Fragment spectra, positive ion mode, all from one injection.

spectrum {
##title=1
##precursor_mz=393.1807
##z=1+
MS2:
393.1818  1000 C23H25N2O4+ precursor
380.1729  491 C22H24N2O4+•
279.1489  195 C18H19N2O+
377.1492  190 C22H21N2O4+
212.0941  146 C13H12N2O+•
378.1557  104 C22H22N2O4+•
237.1019  95 C15H13N2O+
251.1178  84 C16H15N2O+
149.0232  73 C8H5O3+
391.1637  58
319.1443  54 C20H19N2O2+
211.0869  44 C13H11N2O+
75.0444  43 C3H7O2+
264.1263  34
363.1713  34 C22H23N2O3+
379.1635  34 C22H23N2O4+
320.1513  33
263.1173  33 C17H15N2O+
}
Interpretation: Ion formula C23H25N2O4+; adduct and structure open. (p = 0.91). tR 1117 s.

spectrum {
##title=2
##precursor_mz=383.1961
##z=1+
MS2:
184.0994  1000 C12H12N2+•
353.1857  436 C21H25N2O3+
367.2018  409
174.0913  315 C11H12NO+
239.1540  281 C16H19N2+
160.0755  251 C10H10NO+
144.0806  228 C10H10N+
156.0806  109 C11H10N+
110.0965  103 C7H12N+
197.1074  101 C13H13N2+
225.1386  97 C15H17N2+
224.1279  95 C12H18NO3+
251.1536  93 C17H19N2+
170.0964  86 C12H12N+
381.1803  76
368.2090  63
297.1233  61 C17H17N2O3+
132.0806  61 C9H10N+
}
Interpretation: Ion formula C22H27N2O4+; adduct and structure open. (p = 1.00). tR 1117 s.

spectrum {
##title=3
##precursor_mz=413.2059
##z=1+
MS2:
413.2068  1000 C23H29N2O5+ precursor
243.1126  133 C14H15N2O2+
174.0915  105 C11H12NO+
190.0859  63 C11H12NO2+
297.1590  60 C18H21N2O2+
186.0915  29 C12H12NO+
397.1688  29
349.1543  21 C21H21N2O3+
187.0868  21 C11H11N2O+
215.1171  20 C13H15N2O+
335.1753  19 C21H23N2O2+
226.1436  18 C12H20NO3+
244.1162  18
215.0820  17 C12H11N2O2+
398.1818  17 C22H26N2O5+•
381.1798  16 C22H25N2O4+
397.2172  14
363.1670  14
}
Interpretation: C23H29N2O5+; most likely C23H28N2O5 as [M+H]+. No structure assigned. (p = 0.98). tR 1119 s.

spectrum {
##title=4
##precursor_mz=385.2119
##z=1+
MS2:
385.2120  1000 C22H29N2O4+ precursor
184.0994  316 C12H12N2+•
353.1855  122 C21H25N2O3+
367.2022  91 C22H27N2O3+
160.0756  89 C10H10NO+
174.0912  80 C11H12NO+
239.1537  73 C16H19N2+
144.0807  60 C10H10N+
185.1028  55
383.2028  52
354.1895  42
368.2068  40
156.0804  36 C11H10N+
251.1539  35 C17H19N2+
110.0964  35 C7H12N+
224.1286  30 C12H18NO3+
225.1376  26 C15H17N2+
170.0969  26 C12H12N+
}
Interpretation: Ion formula C22H29N2O4+; adduct and structure open. (p = 1.00). tR 1119 s.

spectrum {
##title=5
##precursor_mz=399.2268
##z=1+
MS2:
399.2276  1000 C23H31N2O4+ precursor
174.0912  579 C11H12NO+
238.1436  198 C13H20NO3+
226.1436  171 C12H20NO3+
110.0965  76 C7H12N+
175.0949  73
129.0546  47 C6H9O3+
159.0682  38
200.1070  33 C13H14NO+
255.1476  31
367.1996  29
239.1470  28
75.0444  28
328.1548  25 C19H22NO4+
56.0499  24
177.0912  24
171.1018  23 C9H15O3+
108.0809  22 C7H10N+
}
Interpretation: C23H30N2O4, seen as [M+H]+. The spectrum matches Mitragynine, CCC1CN2CCc3c([nH]c4cccc(OC)c34)C2CC1C(=COC)C(=O)OC (MSI level 2). Belongs to Alkaloids and derivatives > Corynanthean-type alkaloids. tR 1120 s.

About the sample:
Organism or sample type: Mitragyna speciosa
Instrument: Q Exactive Plus
Method: positive mode, Q Exactive Plus
Strain: red vein
Material: leaf
Dataset: Mitragyna speciosa alkaloid fraction from MeOH crude extract
